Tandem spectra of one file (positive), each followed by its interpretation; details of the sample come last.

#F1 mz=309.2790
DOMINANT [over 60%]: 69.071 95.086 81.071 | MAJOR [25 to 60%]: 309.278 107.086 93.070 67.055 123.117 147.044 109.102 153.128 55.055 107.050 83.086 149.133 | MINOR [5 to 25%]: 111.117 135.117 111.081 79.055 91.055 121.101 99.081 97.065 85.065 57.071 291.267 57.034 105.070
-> Composition C20H37O2+; not identified further. Confidence 1.00. CE 27.5.
Peak formulas, by exact mass: 309.278 = C20H37O2+ precursor | 153.128 = C10H17O+ | 149.133 = C11H17+ | 135.117 = C10H15+ | 123.117 = C9H15+ | 121.101 = C9H13+ | 111.117 = C8H15+ | 111.081 = C7H11O+ | 109.102 = C8H13+ | 107.086 = C8H11+ | 107.050 = C7H7O+ | 105.070 = C8H9+ | 99.081 = C6H11O+ | 97.065 = C6H9O+ | 95.086 = C7H11+ | 93.070 = C7H9+ | 91.055 = C7H7+ | 85.065 = C5H9O+ | 83.086 = C6H11+ | 81.071 = C6H9+ | 79.055 = C6H7+ | 69.071 = C5H9+ | 67.055 = C5H7+ | 57.071 = C4H9+ | 57.034 = C3H5O+ | 55.055 = C4H7+

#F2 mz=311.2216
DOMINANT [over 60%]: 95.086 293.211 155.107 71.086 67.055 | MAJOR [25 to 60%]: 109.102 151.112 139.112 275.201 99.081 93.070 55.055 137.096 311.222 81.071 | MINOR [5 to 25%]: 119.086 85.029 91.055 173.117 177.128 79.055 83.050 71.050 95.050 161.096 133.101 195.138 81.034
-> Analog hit: FA 18:3;O | [M+H]+ | delta +15.9949 | +O. Ion C18H31O4+, neutral C18H30O4. Treat the relationship as a lead only. CE 27.5.
Peak formulas, by exact mass: 311.222 = C18H31O4+ precursor | 293.211 = C18H29O3+ (loss of H2O) | 195.138 = C12H19O2+ | 177.128 = C12H17O+ | 161.096 = C11H13O+ | 151.112 = C10H15O+ | 139.112 = C9H15O+ | 137.096 = C9H13O+ | 133.101 = C10H13+ | 119.086 = C9H11+ | 109.102 = C8H13+ | 99.081 = C6H11O+ | 95.086 = C7H11+ | 95.050 = C6H7O+ | 93.070 = C7H9+ | 91.055 = C7H7+ | 83.050 = C5H7O+ | 81.071 = C6H9+ | 81.034 = C5H5O+ | 79.055 = C6H7+ | 71.086 = C5H11+ | 71.050 = C4H7O+ | 67.055 = C5H7+ | 55.055 = C4H7+

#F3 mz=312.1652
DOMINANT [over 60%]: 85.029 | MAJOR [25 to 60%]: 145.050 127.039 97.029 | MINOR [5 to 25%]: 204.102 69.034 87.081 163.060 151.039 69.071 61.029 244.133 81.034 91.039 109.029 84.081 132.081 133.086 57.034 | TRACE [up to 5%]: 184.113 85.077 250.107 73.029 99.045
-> C12H26NO8+; most likely C12H22O8 as [M+NH4]+. No structure assigned. Confidence 0.96. CE 27.5.
Peak formulas, by exact mass: 163.060 = C6H11O5+ | 151.039 = C8H7O3+ | 145.050 = C6H9O4+ | 133.086 = C6H13O3+ | 127.039 = C6H7O3+ | 109.029 = C6H5O2+ | 99.045 = C5H7O2+ | 97.029 = C5H5O2+ | 91.039 = C3H7O3+ | 87.081 = C5H11O+ | 85.029 = C4H5O2+ | 81.034 = C5H5O+ | 73.029 = C3H5O2+ | 69.071 = C5H9+ | 69.034 = C4H5O+ | 61.029 = C2H5O2+ | 57.034 = C3H5O+

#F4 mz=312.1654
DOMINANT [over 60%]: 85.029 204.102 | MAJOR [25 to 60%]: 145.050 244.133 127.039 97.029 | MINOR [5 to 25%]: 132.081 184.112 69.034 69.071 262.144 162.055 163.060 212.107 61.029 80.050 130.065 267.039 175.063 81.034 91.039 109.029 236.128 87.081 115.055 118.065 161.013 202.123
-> C12H26NO8+; most likely C12H22O8 as [M+NH4]+. No structure assigned. Confidence 0.98. CE 27.5.
Peak formulas, by exact mass: 163.060 = C6H11O5+ | 162.055 = C9H8NO2+ | 145.050 = C6H9O4+ | 127.039 = C6H7O3+ | 115.055 = C9H7+ | 109.029 = C6H5O2+ | 97.029 = C5H5O2+ | 91.039 = C3H7O3+ | 87.081 = C5H11O+ | 85.029 = C4H5O2+ | 81.034 = C5H5O+ | 69.071 = C5H9+ | 69.034 = C4H5O+ | 61.029 = C2H5O2+

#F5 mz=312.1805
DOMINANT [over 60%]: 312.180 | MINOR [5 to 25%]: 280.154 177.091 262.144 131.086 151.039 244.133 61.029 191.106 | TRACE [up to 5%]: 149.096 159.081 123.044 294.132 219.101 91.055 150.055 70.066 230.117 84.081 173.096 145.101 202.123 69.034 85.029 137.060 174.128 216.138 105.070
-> Composition C16H26NO5+; not identified further. Confidence 1.00. CE 27.5.
Peak formulas, by exact mass: 312.180 = C16H26NO5+ precursor | 280.154 = C15H22NO4+ (loss of CH4O) | 262.144 = C15H20NO3+ (loss of CH6O2) | 244.133 = C15H18NO2+ (loss of CH8O3) | 216.138 = C14H18NO+ (loss of C2H8O4) | 202.123 = C13H16NO+ | 191.106 = C12H15O2+ | 177.091 = C11H13O2+ | 174.128 = C12H16N+ | 159.081 = C11H11O+ | 151.039 = C8H7O3+ | 150.055 = C8H8NO2+ | 149.096 = C10H13O+ | 145.101 = C11H13+ | 137.060 = C8H9O2+ | 131.086 = C10H11+ | 123.044 = C7H7O2+ | 105.070 = C8H9+ | 91.055 = C7H7+ | 85.029 = C4H5O2+ | 84.081 = C5H10N+ | 70.066 = C4H8N+ | 69.034 = C4H5O+ | 61.029 = C2H5O2+

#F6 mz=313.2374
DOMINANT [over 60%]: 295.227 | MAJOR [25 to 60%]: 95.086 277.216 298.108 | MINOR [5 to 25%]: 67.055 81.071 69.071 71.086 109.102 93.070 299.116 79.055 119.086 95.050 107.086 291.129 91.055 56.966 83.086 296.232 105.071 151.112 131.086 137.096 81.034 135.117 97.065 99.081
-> Composition C18H33O4+; not identified further. Confidence 1.00. CE 27.5.
Peak formulas, by exact mass: 295.227 = C18H31O3+ (loss of H2O) | 277.216 = C18H29O2+ (loss of 2 H2O) | 151.112 = C10H15O+ | 137.096 = C9H13O+ | 135.117 = C10H15+ | 131.086 = C10H11+ | 119.086 = C9H11+ | 109.102 = C8H13+ | 107.086 = C8H11+ | 105.071 = C8H9+ | 99.081 = C6H11O+ | 97.065 = C6H9O+ | 95.086 = C7H11+ | 95.050 = C6H7O+ | 93.070 = C7H9+ | 91.055 = C7H7+ | 83.086 = C6H11+ | 81.071 = C6H9+ | 81.034 = C5H5O+ | 79.055 = C6H7+ | 71.086 = C5H11+ | 69.071 = C5H9+ | 67.055 = C5H7+

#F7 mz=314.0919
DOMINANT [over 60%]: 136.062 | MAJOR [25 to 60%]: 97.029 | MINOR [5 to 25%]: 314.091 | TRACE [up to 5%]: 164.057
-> Putatively 5'-Deoxy-5'-(methylsulfinyl)adenosine (C11H15N5O4S, [M+H]+): CS(=O)CC1OC(n2cnc3c(N)ncnc32)C(O)C1O. Belongs to Nucleosides, nucleotides, and analogues / 5'-deoxyribonucleosides. CE 27.5.
Peak formulas, by exact mass: 314.091 = C11H16N5O4S+ precursor | 164.057 = C6H6N5O+ | 136.062 = C5H6N5+ protonated adenine | 97.029 = C5H5O2+

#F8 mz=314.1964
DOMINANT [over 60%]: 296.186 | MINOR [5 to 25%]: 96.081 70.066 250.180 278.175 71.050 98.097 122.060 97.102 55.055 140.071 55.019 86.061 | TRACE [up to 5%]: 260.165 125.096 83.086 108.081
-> C16H28NO5+; most likely C16H27NO5 as [M+H]+. No structure assigned. Confidence 0.89. CE 27.5.
Peak formulas, by exact mass: 296.186 = C16H26NO4+ (loss of H2O) | 278.175 = C16H24NO3+ (loss of 2 H2O) | 260.165 = C16H22NO2+ (loss of 3 H2O) | 250.180 = C15H24NO2+ (loss of CH2O2 + H2O) | 140.071 = C7H10NO2+ | 125.096 = C8H13O+ | 122.060 = C7H8NO+ | 108.081 = C7H10N+ | 98.097 = C6H12N+ | 97.102 = C7H13+ | 96.081 = C6H10N+ | 86.061 = C4H8NO+ | 83.086 = C6H11+ | 71.050 = C4H7O+ | 70.066 = C4H8N+ | 55.055 = C4H7+ | 55.019 = C3H3O+

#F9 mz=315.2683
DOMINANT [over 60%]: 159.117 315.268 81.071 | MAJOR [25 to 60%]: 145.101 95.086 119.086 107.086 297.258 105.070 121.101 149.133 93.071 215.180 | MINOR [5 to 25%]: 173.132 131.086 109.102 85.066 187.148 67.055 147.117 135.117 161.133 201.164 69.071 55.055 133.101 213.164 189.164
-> Composition C22H35O+; not identified further. Likely class: Steroids and steroid derivatives. Confidence 1.00. CE 27.5.
Peak formulas, by exact mass: 315.268 = C22H35O+ precursor | 297.258 = C22H33+ (loss of H2O) | 215.180 = C16H23+ | 213.164 = C16H21+ | 201.164 = C15H21+ | 189.164 = C14H21+ | 187.148 = C14H19+ | 173.132 = C13H17+ | 161.133 = C12H17+ | 159.117 = C12H15+ | 149.133 = C11H17+ | 147.117 = C11H15+ | 145.101 = C11H13+ | 135.117 = C10H15+ | 133.101 = C10H13+ | 131.086 = C10H11+ | 121.101 = C9H13+ | 119.086 = C9H11+ | 109.102 = C8H13+ | 107.086 = C8H11+ | 105.070 = C8H9+ | 95.086 = C7H11+ | 93.071 = C7H9+ | 85.066 = C5H9O+ | 81.071 = C6H9+ | 69.071 = C5H9+ | 67.055 = C5H7+ | 55.055 = C4H7+
Ranked candidates: Ganaxolone, CC(=O)C1CCC2C3CCC4CC(C)(O)CCC4(C)C3CCC12C as [M+H-H2O]+, p=0.22 | CC(=O)C1CCC2C3CC=C4CC(C)CCC4(C)C3CCC12C as [M+H]+, p=0.19 | CC(=O)C1CCC2C1(C)CCC1C3(C)CCC(O)CC3CCC12C as [M+H-H2O]+, p=0.07 | CC=C1CCC2C3CCC4CC(C)(O)CCC4(C)C3CC(O)C12C as [M+H-H2O]+, p=0.07 | CC(CO)C1CCC2C3CC=C4CC(O)CCC4(C)C3CCC12C as [M+H-H2O]+, p=0.07 | none of these, p=0.38

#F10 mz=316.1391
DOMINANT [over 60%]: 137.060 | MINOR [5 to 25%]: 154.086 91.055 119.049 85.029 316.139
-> Composition C14H22NO7+; not identified further. Likely class: Organooxygen compounds. Confidence 1.00. CE 27.5.
Peak formulas, by exact mass: 316.139 = C14H22NO7+ precursor | 154.086 = C8H12NO2+ | 137.060 = C8H9O2+ | 119.049 = C8H7O+ | 91.055 = C7H7+ | 85.029 = C4H5O2+

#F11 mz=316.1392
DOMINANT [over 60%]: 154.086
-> C14H22NO7+; most likely C14H21NO7 as [M+H]+. No structure assigned. Confidence 0.91. CE 27.5.
Peak formulas, by exact mass: 154.086 = C8H12NO2+

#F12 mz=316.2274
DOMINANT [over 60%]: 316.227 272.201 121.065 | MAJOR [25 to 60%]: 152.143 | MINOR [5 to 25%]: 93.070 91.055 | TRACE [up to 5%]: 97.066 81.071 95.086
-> Composition C20H30NO2+; not identified further. Confidence 0.98. CE 27.5.
Peak formulas, by exact mass: 316.227 = C20H30NO2+ precursor | 272.201 = C18H26NO+ (loss of C2H4O) | 152.143 = C10H18N+ | 121.065 = C8H9O+ | 97.066 = C6H9O+ | 95.086 = C7H11+ | 93.070 = C7H9+ | 91.055 = C7H7+ | 81.071 = C6H9+

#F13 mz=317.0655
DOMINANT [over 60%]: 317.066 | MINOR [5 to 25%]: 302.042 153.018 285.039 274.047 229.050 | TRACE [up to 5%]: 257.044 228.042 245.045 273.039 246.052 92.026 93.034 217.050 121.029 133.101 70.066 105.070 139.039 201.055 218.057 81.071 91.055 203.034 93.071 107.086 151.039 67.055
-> Composition C16H13O7+; not identified further. Likely class: Flavonoids. Confidence 1.00. CE 27.5.
Peak formulas, by exact mass: 317.066 = C16H13O7+ precursor | 302.042 = C15H10O7+• | 285.039 = C15H9O6+ (loss of CH4O) | 274.047 = C14H10O6+• | 273.039 = C14H9O6+ (loss of C2H4O) | 257.044 = C14H9O5+ (loss of C2H4O2) | 246.052 = C13H10O5+• | 245.045 = C13H9O5+ (loss of C3H4O2) | 229.050 = C13H9O4+ (loss of C3H4O3) | 228.042 = C13H8O4+• | 217.050 = C12H9O4+ | 203.034 = C11H7O4+ | 201.055 = C12H9O3+ | 153.018 = C7H5O4+ | 151.039 = C8H7O3+ | 139.039 = C7H7O3+ | 121.029 = C7H5O2+ | 105.070 = C8H9+ | 93.034 = C6H5O+ | 92.026 = C6H4O+• | 91.055 = C7H7+ | 67.055 = C5H7+

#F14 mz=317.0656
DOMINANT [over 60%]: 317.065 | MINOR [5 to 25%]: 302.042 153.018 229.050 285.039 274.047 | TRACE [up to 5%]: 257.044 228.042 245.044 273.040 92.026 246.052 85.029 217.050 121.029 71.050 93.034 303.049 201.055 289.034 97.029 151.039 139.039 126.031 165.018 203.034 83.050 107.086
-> Composition C16H13O7+; not identified further. Likely class: Flavonoids. Confidence 1.00. CE 27.5.
Peak formulas, by exact mass: 317.065 = C16H13O7+ precursor | 302.042 = C15H10O7+• | 289.034 = C14H9O7+ (loss of C2H4) | 285.039 = C15H9O6+ (loss of CH4O) | 274.047 = C14H10O6+• | 273.040 = C14H9O6+ (loss of C2H4O) | 257.044 = C14H9O5+ (loss of C2H4O2) | 246.052 = C13H10O5+• | 229.050 = C13H9O4+ (loss of C3H4O3) | 228.042 = C13H8O4+• | 217.050 = C12H9O4+ | 203.034 = C11H7O4+ | 201.055 = C12H9O3+ | 165.018 = C8H5O4+ | 153.018 = C7H5O4+ | 151.039 = C8H7O3+ | 139.039 = C7H7O3+ | 121.029 = C7H5O2+ | 97.029 = C5H5O2+ | 93.034 = C6H5O+ | 92.026 = C6H4O+• | 85.029 = C4H5O2+ | 83.050 = C5H7O+ | 71.050 = C4H7O+

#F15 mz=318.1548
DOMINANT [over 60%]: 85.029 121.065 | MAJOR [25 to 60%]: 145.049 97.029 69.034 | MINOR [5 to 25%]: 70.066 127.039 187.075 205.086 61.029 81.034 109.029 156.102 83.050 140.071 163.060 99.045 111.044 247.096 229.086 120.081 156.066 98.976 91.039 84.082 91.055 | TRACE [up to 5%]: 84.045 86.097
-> Composition C14H24NO7+; not identified further. Likely class: Organooxygen compounds. Confidence 1.00. CE 27.5.
Peak formulas, by exact mass: 247.096 = C14H15O4+ (loss of H9NO3) | 229.086 = C14H13O3+ (loss of H11NO4) | 205.086 = C12H13O3+ | 187.075 = C12H11O2+ | 163.060 = C6H11O5+ | 156.102 = C8H14NO2+ | 156.066 = C7H10NO3+ | 145.049 = C6H9O4+ | 127.039 = C6H7O3+ | 121.065 = C8H9O+ | 111.044 = C6H7O2+ | 109.029 = C6H5O2+ | 99.045 = C5H7O2+ | 97.029 = C5H5O2+ | 91.055 = C7H7+ | 91.039 = C3H7O3+ | 85.029 = C4H5O2+ | 83.050 = C5H7O+ | 81.034 = C5H5O+ | 69.034 = C4H5O+ | 61.029 = C2H5O2+

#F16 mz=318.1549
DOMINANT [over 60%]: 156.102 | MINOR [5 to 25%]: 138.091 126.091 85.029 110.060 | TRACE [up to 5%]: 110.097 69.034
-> C14H24NO7+; most likely C14H23NO7 as [M+H]+. No structure assigned. Confidence 0.98. CE 27.5.
Peak formulas, by exact mass: 156.102 = C8H14NO2+ | 138.091 = C8H12NO+ | 126.091 = C7H12NO+ | 110.097 = C7H12N+ | 110.060 = C6H8NO+ | 85.029 = C4H5O2+ | 69.034 = C4H5O+

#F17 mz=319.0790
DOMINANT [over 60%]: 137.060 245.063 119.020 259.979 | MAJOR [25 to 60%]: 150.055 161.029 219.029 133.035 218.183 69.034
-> Unassigned. CE 27.5.

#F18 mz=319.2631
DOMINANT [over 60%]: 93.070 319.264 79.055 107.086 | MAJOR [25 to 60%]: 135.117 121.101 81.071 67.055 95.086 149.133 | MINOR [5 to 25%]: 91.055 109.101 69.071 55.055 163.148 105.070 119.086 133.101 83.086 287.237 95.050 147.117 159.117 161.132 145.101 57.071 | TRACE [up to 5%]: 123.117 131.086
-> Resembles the [M+H-H2O]+ spectrum of FA 18:3;O (m/z 277.2162); the precursor differs by +C3H6. That gives C21H35O2+. Most simply C3H6 more (longer chain), position undetermined. CE 27.5.
Peak formulas, by exact mass: 319.264 = C21H35O2+ precursor | 163.148 = C12H19+ | 161.132 = C12H17+ | 159.117 = C12H15+ | 149.133 = C11H17+ | 147.117 = C11H15+ | 145.101 = C11H13+ | 135.117 = C10H15+ | 133.101 = C10H13+ | 131.086 = C10H11+ | 123.117 = C9H15+ | 121.101 = C9H13+ | 119.086 = C9H11+ | 109.101 = C8H13+ | 107.086 = C8H11+ | 105.070 = C8H9+ | 95.086 = C7H11+ | 95.050 = C6H7O+ | 93.070 = C7H9+ | 91.055 = C7H7+ | 83.086 = C6H11+ | 81.071 = C6H9+ | 79.055 = C6H7+ | 69.071 = C5H9+ | 67.055 = C5H7+ | 57.071 = C4H9+ | 55.055 = C4H7+

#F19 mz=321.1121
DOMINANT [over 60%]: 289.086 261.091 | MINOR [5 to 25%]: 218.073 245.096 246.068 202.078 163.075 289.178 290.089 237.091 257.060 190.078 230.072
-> Composition C20H17O4+; not identified further. Confidence 0.95. CE 27.5.
Peak formulas, by exact mass: 289.086 = C19H13O3+ (loss of CH4O) | 261.091 = C18H13O2+ (loss of C2H4O2) | 246.068 = C17H10O2+• | 245.096 = C18H13O+ (loss of C2H4O3) | 237.091 = C16H13O2+ (loss of C4H4O2) | 218.073 = C16H10O+• | 163.075 = C10H11O2+

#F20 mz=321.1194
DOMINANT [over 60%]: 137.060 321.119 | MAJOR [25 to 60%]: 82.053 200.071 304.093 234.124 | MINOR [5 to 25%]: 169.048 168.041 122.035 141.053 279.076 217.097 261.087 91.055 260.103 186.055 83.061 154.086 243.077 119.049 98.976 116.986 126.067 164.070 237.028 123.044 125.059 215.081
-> Ion formula probably C14H17N4O5+. Confidence 0.70. CE 27.5.
Peak formulas, by exact mass: 321.119 = C14H17N4O5+ precursor | 304.093 = C14H14N3O5+ (loss of NH3) | 261.087 = C13H13N2O4+ (loss of CH4N2O) | 260.103 = C13H14N3O3+ (loss of CH3NO2) | 243.077 = C13H11N2O3+ (loss of CH6N2O2) | 234.124 = C12H16N3O2+ (loss of C2HNO3) | 217.097 = C12H13N2O2+ | 200.071 = C12H10NO2+ | 186.055 = C11H8NO2+ | 169.048 = C6H7N3O3+• | 168.041 = C6H6N3O3+ | 164.070 = C9H10NO2+ | 154.086 = C8H12NO2+ | 141.053 = C5H7N3O2+• | 137.060 = C8H9O2+ | 126.067 = C5H8N3O+ | 123.044 = C7H7O2+ | 122.035 = C5H4N3O+ | 119.049 = C8H7O+ | 91.055 = C7H7+ | 83.061 = C4H7N2+

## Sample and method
Source given for the study: Musa balbisiana
Mass spectrometer: Q Exactive
Data set: Reference metabolome of Musa balbisiana, several tissues, redundant spectra removed
